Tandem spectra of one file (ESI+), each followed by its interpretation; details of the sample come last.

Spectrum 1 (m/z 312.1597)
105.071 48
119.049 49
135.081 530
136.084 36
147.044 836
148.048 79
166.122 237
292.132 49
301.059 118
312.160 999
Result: Likely formula C19H21NO3 ([M+H]+, ion C19H22NO3+). Retention time: 4.5 min.
Peak formulas, by exact mass: 312.160: C19H22NO3+ precursor; 166.122: C10H16NO+; 147.044: C9H7O2+; 135.081: C9H11O+; 119.049: C8H7O+
Candidates for C19H21NO3 [M+H]+, with the chance of each: COc1ccc(CCN(C)C(=O)C=Cc2ccc(O)cc2)cc1: 0.44; other: 0.56

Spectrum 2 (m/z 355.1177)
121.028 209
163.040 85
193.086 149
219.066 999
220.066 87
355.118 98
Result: Likely formula C20H18O6 ([M+H]+, ion C20H19O6+). Retention time: 5.0 min.
Peak formulas, by exact mass: 219.066: C12H11O4+; 193.086: C11H13O3+; 163.040: C9H7O3+; 121.028: C7H5O2+

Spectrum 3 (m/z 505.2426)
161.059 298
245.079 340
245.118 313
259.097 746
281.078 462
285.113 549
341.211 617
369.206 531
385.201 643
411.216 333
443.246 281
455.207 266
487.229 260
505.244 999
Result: Likely formula C27H36O9 ([M+H]+, ion C27H37O9+). Retention time: 5.0 min.
Peak formulas, by exact mass: 505.244: C27H37O9+ precursor; 455.207: C26H31O7+ (CH6O2 lost); 411.216: C25H31O5+ (C2H6O4 lost); 385.201: C23H29O5+; 369.206: C23H29O4+; 341.211: C22H29O3+; 259.097: C15H15O4+; 245.118: C15H17O3+; 161.059: C10H9O2+

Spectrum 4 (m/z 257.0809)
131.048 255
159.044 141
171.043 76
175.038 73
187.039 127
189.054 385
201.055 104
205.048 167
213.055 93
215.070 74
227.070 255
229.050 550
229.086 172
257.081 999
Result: The ion is C15H13O4+. Retention time: 5.1 min.
Peak formulas, by exact mass: 257.081: C15H13O4+ precursor; 229.086: C14H13O3+ (CO lost); 229.050: C13H9O4+ (C2H4 lost); 227.070: C14H11O3+ (CH2O lost); 215.070: C13H11O3+ (C2H2O lost); 213.055: C13H9O3+ (C2H4O lost); 205.048: C11H9O4+ (C4H4 lost); 201.055: C12H9O3+ (C3H4O lost); 189.054: C11H9O3+ (C4H4O lost); 187.039: C11H7O3+ (C4H6O lost); 175.038: C10H7O3+ (C5H6O lost); 159.044: C10H7O2+ (C5H6O2 lost); 131.048: C9H7O+

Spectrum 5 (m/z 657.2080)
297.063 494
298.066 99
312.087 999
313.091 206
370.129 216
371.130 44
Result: Not annotated. Retention time: 5.3 min.

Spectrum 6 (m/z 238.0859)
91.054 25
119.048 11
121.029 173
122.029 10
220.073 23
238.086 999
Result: The ion is C15H12NO2+. Retention time: 5.3 min.
Peak formulas, by exact mass: 238.086: C15H12NO2+ precursor; 121.029: C7H5O2+; 119.048: C8H7O+; 91.054: C7H7+

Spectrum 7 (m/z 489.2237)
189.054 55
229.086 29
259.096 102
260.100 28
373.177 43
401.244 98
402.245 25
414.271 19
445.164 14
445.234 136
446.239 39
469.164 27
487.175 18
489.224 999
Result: Likely formula C28H34O6 ([M+Na]+, ion C28H34NaO6+). Retention time: 5.6 min.
Peak formulas, by exact mass: 489.224: C28H34NaO6+ precursor; 445.234: C27H34NaO4+ (CO2 lost); 401.244: C26H34NaO2+ (C2O4 lost); 373.177: C23H26NaO3+; 259.096: C15H15O4+; 229.086: C14H13O3+; 189.054: C11H9O3+

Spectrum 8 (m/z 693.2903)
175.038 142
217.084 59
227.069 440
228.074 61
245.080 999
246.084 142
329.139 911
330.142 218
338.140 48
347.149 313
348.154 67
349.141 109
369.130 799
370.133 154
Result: The ion is C38H45O12+. Retention time: 5.9 min.
Peak formulas, by exact mass: 349.141: C22H21O4+; 347.149: C19H23O6+; 329.139: C19H21O5+; 245.080: C14H13O4+; 227.069: C14H11O3+

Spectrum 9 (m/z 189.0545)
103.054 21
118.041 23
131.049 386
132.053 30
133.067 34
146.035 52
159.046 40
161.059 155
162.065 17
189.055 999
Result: The ion is C11H9O3+. Retention time: 6.1 min.
Peak formulas, by exact mass: 189.055: C11H9O3+ precursor; 161.059: C10H9O2+ (CO lost); 146.035: C9H6O2+•; 131.049: C9H7O+ (C2H2O2 lost); 103.054: C8H7+ (C3H2O3 lost)

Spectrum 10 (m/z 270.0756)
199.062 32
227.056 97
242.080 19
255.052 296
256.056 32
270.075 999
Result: The ion is C15H12NO4+. Retention time: 6.1 min.
Peak formulas, by exact mass: 270.075: C15H12NO4+ precursor; 255.052: C14H9NO4+•; 242.080: C14H12NO3+ (CO lost); 227.056: C13H9NO3+•; 199.062: C12H9NO2+•

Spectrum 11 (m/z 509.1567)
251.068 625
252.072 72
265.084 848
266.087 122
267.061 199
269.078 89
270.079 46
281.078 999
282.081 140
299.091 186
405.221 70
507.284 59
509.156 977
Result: Likely formula C29H26O7 ([M+Na]+, ion C29H26NaO7+). Retention time: 6.1 min.
Peak formulas, by exact mass: 509.156: C29H26NaO7+ precursor; 299.091: C17H15O5+; 281.078: C15H14NaO4+; 269.078: C14H14NaO4+; 267.061: C14H12NaO4+; 265.084: C15H14NaO3+; 251.068: C14H12NaO3+

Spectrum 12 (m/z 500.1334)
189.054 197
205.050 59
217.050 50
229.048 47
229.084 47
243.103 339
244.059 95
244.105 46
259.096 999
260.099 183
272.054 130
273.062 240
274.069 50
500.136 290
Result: Likely formula C28H21NO8 ([M+H]+, ion C28H22NO8+). Retention time: 6.1 min.
Peak formulas, by exact mass: 500.136: C28H22NO8+ precursor; 273.062: C14H11NO5+•; 272.054: C14H10NO5+; 259.096: C15H15O4+; 244.059: C13H10NO4+; 229.048: C13H9O4+; 205.050: C11H9O4+; 189.054: C11H9O3+
Candidates for C28H21NO8 [M+H]+, with the chance of each: COc1cc(O)c2c(=O)c3ccc(O)c(OC4=CC(C)(C)Oc5ccc6ccc(=O)oc6c54)c3[nH]c2c1 (in silico): 0.06; Cn1c2cc(O)cc(O)c2c(=O)c2ccc3c(c21)OCC(C)(C=Cc1c(O)ccc2ccc(=O)oc12)O3 (in silico): 0.04; other: 0.90

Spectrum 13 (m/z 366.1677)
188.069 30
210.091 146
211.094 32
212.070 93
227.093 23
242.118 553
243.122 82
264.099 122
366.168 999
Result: Likely formula C20H25NO4 ([M+Na]+, ion C20H25NNaO4+). Class: Quinolines and derivatives. Retention time: 6.4 min.
Peak formulas, by exact mass: 366.168: C20H25NNaO4+ precursor; 264.099: C15H15NNaO2+; 242.118: C15H16NO2+; 212.070: C13H10NO2+; 210.091: C14H12NO+; 188.069: C9H11NNaO2+

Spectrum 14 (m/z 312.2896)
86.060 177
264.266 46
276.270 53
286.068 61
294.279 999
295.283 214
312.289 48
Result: The ion is C19H38NO2+. Another ion of the same compound would help confirm this. Retention time: 6.5 min.
Peak formulas, by exact mass: 312.289: C19H38NO2+ precursor; 294.279: C19H36NO+ (H2O lost); 86.060: C4H8NO+

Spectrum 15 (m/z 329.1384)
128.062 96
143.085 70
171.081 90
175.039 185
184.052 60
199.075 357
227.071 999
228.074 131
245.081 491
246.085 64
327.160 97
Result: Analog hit: Lasepitin | CC=C(C)C(=O)OC1c2c(ccc3ccc(=O)oc23)OC(C)(C)C1O | [M+H-H2O]+ | delta +2.0157 | +H2. Ion formula C19H21O5+. The formula is firmer than the structure. Retention time: 6.5 min.
Peak formulas, by exact mass: 245.081: C14H13O4+ (C5H8O lost); 227.071: C14H11O3+; 199.075: C13H11O2+; 175.039: C10H7O3+; 171.081: C12H11O+; 143.085: C11H11+

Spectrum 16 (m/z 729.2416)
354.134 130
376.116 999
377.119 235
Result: The ion is C40H38N2NaO10+. Retention time: 6.5 min.
Peak formulas, by exact mass: 354.134: C20H20NO5+

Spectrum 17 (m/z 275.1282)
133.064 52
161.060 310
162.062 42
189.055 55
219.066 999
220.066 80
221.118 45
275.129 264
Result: Likely formula C16H18O4 ([M+H]+, ion C16H19O4+). Class: Coumarins and derivatives. Retention time: 6.7 min.
Peak formulas, by exact mass: 275.129: C16H19O4+ precursor; 219.066: C12H11O4+ (C4H8 lost); 189.055: C11H9O3+ (C5H10O lost); 161.060: C10H9O2+; 133.064: C9H9O+
Candidates for C16H18O4 [M+H]+, with the chance of each: Coumurrayin, COc1cc(OC)c2ccc(=O)oc2c1CC=C(C)C: 0.12; other: 0.88

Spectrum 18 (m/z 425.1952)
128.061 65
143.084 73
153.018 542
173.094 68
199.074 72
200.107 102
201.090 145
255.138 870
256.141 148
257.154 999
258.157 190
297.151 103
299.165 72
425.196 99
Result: Likely formula C25H28O6 ([M+H]+, ion C25H29O6+). Retention time: 6.8 min.
Peak formulas, by exact mass: 425.196: C25H29O6+ precursor; 299.165: C19H23O3+; 257.154: C17H21O2+; 255.138: C17H19O2+; 201.090: C13H13O2+; 153.018: C7H5O4+
Candidates for C25H28O6 [M+H]+, with the chance of each: Sigmoidin A, CC(C)=CCc1cc(C2CC(=O)c3c(O)cc(O)cc3O2)c(CC=C(C)C)c(O)c1O: 0.27; C=C(C)CCc1cc(C=CC(=O)c2c(O)cc(O)cc2O)c(CCC(=C)C)c(O)c1O: 0.08; other: 0.65

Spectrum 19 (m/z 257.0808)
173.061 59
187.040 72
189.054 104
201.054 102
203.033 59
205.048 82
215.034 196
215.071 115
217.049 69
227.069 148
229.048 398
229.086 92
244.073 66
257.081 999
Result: The ion is C15H13O4+. Retention time: 7.0 min.
Peak formulas, by exact mass: 257.081: C15H13O4+ precursor; 244.073: C14H12O4+•; 229.086: C14H13O3+ (CO lost); 229.048: C13H9O4+ (C2H4 lost); 227.069: C14H11O3+ (CH2O lost); 217.049: C12H9O4+ (C3H4 lost); 215.071: C13H11O3+ (C2H2O lost); 215.034: C12H7O4+ (C3H6 lost); 205.048: C11H9O4+ (C4H4 lost); 203.033: C11H7O4+ (C4H6 lost); 201.054: C12H9O3+ (C3H4O lost); 189.054: C11H9O3+ (C4H4O lost)

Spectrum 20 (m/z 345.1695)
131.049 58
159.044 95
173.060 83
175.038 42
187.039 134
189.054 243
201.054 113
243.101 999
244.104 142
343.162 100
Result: Likely formula C20H24O5 ([M+H]+, ion C20H25O5+). Retention time: 7.2 min.
Peak formulas, by exact mass: 243.101: C15H15O3+; 201.054: C12H9O3+; 189.054: C11H9O3+; 187.039: C11H7O3+; 175.038: C10H7O3+; 173.060: C11H9O2+; 159.044: C10H7O2+; 131.049: C9H7O+
Candidates for C20H24O5 [M+H]+, with the chance of each: C=C(C)C(COC(=O)CC(C)C)c1c(OC)ccc2ccc(=O)oc12: 0.07; COc1ccc2ccc(=O)oc2c1CC=C(C)COC(=O)CC(C)C: 0.05; other: 0.88

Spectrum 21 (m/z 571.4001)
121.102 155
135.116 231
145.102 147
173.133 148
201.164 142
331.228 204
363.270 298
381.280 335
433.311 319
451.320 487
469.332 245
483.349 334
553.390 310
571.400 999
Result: The ion is C35H55O6+. Retention time: 7.3 min.
Peak formulas, by exact mass: 571.400: C35H55O6+ precursor; 553.390: C35H53O5+ (H2O lost); 469.332: C30H45O4+; 451.320: C30H43O3+; 381.280: C26H37O2+; 201.164: C15H21+; 173.133: C13H17+; 145.102: C11H13+; 135.116: C10H15+

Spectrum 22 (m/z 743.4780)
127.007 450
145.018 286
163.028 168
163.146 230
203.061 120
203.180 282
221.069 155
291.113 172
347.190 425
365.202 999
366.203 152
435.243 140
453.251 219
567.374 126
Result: Not annotated. Retention time: 7.3 min.

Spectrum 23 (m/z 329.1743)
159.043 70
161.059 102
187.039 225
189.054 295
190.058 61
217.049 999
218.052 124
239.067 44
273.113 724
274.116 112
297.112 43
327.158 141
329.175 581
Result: Likely formula C20H24O4 ([M+H]+, ion C20H25O4+). Retention time: 7.5 min.
Peak formulas, by exact mass: 329.175: C20H25O4+ precursor; 273.113: C16H17O4+ (C4H8 lost); 217.049: C12H9O4+; 189.054: C11H9O3+; 187.039: C11H7O3+; 161.059: C10H9O2+

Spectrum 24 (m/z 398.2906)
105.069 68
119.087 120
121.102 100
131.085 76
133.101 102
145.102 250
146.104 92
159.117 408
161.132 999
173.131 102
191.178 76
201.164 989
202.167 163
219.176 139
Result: Likely formula C22H36O5 ([M+NH4]+, ion C22H40NO5+). Retention time: 7.6 min.
Peak formulas, by exact mass: 201.164: C15H21+; 191.178: C14H23+; 161.132: C12H17+; 159.117: C12H15+; 145.102: C11H13+; 133.101: C10H13+; 131.085: C10H11+; 121.102: C9H13+

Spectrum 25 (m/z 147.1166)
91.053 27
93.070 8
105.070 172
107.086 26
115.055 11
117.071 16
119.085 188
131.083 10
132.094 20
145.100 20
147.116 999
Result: The ion is C11H15+. Retention time: 7.9 min.
Peak formulas, by exact mass: 147.116: C11H15+ precursor; 132.094: C10H12+•; 119.085: C9H11+ (C2H4 lost); 117.071: C9H9+ (C2H6 lost); 107.086: C8H11+ (C3H4 lost); 105.070: C8H9+ (C3H6 lost); 93.070: C7H9+ (C4H6 lost)

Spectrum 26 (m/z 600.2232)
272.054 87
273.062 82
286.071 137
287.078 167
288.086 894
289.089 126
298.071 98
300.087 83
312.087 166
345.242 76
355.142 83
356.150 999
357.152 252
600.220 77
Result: Likely formula C34H33NO9 ([M+H]+, ion C34H34NO9+). Retention time: 8.0 min.
Peak formulas, by exact mass: 600.220: C34H34NO9+ precursor; 356.150: C20H22NO5+; 312.087: C17H14NO5+; 300.087: C16H14NO5+; 298.071: C16H12NO5+; 288.086: C15H14NO5+; 287.078: C15H13NO5+•; 286.071: C15H12NO5+; 272.054: C14H10NO5+

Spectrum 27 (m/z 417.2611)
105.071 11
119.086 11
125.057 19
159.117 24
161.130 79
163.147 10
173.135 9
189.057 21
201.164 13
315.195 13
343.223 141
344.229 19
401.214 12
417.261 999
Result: Likely formula C23H38O5 ([M+Na]+, ion C23H38NaO5+). Retention time: 8.1 min.
Peak formulas, by exact mass: 417.261: C23H38NaO5+ precursor; 343.223: C20H32NaO3+ (C3H6O2 lost); 315.195: C20H27O3+; 201.164: C15H21+; 159.117: C12H15+; 125.057: C5H10NaO2+; 119.086: C9H11+; 105.071: C8H9+

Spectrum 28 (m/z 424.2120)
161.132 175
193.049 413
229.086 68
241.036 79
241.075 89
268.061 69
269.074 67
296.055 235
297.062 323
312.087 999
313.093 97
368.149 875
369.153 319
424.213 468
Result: Likely formula C25H29NO5 ([M+H]+, ion C25H30NO5+). Class: Quinolines and derivatives. Retention time: 8.2 min.
Peak formulas, by exact mass: 424.213: C25H30NO5+ precursor; 368.149: C21H22NO5+ (C4H8 lost); 312.087: C17H14NO5+; 297.062: C16H11NO5+•; 296.055: C16H10NO5+; 268.061: C15H10NO4+; 229.086: C14H13O3+; 193.049: C10H9O4+; 161.132: C12H17+
Candidates for C25H29NO5 [M+H]+, with the chance of each: COc1c(O)c(CC=C(C)C)c(O)c2c(=O)c3c(CC=C(C)C)ccc(O)c3n(C)c12: 0.13; other: 0.87

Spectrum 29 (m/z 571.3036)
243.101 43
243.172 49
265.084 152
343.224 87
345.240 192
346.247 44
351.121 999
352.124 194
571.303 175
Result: Unassigned. Retention time: 8.3 min.

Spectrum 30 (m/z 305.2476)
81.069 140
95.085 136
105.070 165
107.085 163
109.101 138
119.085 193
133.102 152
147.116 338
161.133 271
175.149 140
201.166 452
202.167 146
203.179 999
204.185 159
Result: The ion is C20H33O2+. Retention time: 8.4 min.
Peak formulas, by exact mass: 203.179: C15H23+; 147.116: C11H15+; 119.085: C9H11+; 109.101: C8H13+; 107.085: C8H11+; 105.070: C8H9+; 95.085: C7H11+; 81.069: C6H9+

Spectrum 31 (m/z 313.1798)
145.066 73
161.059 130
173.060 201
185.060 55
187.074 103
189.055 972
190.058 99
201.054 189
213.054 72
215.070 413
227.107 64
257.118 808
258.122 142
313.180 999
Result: The ion is C20H25O3+. Retention time: 8.4 min.
Peak formulas, by exact mass: 313.180: C20H25O3+ precursor; 257.118: C16H17O3+ (C4H8 lost); 215.070: C13H11O3+ (C7H14 lost); 213.054: C13H9O3+; 201.054: C12H9O3+; 189.055: C11H9O3+; 185.060: C12H9O2+; 173.060: C11H9O2+; 161.059: C10H9O2+; 145.066: C10H9O+

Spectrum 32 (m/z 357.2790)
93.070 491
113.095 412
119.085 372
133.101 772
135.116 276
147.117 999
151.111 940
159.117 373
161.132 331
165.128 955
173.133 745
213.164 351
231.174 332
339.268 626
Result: The ion is C24H37O2+. Retention time: 8.6 min.
Peak formulas, by exact mass: 339.268: C24H35O+ (H2O lost); 231.174: C16H23O+; 213.164: C16H21+; 173.133: C13H17+; 165.128: C11H17O+; 161.132: C12H17+; 159.117: C12H15+; 151.111: C10H15O+; 147.117: C11H15+; 135.116: C10H15+; 133.101: C10H13+; 119.085: C9H11+; 113.095: C7H13O+; 93.070: C7H9+

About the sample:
Organism or sample type: Citrus sinensis
MS platform: maXis 4G
Preparation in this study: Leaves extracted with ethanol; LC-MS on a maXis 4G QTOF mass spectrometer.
Material: leaf
Method: maXis 4G LC-MS
Extract: ethanol
Data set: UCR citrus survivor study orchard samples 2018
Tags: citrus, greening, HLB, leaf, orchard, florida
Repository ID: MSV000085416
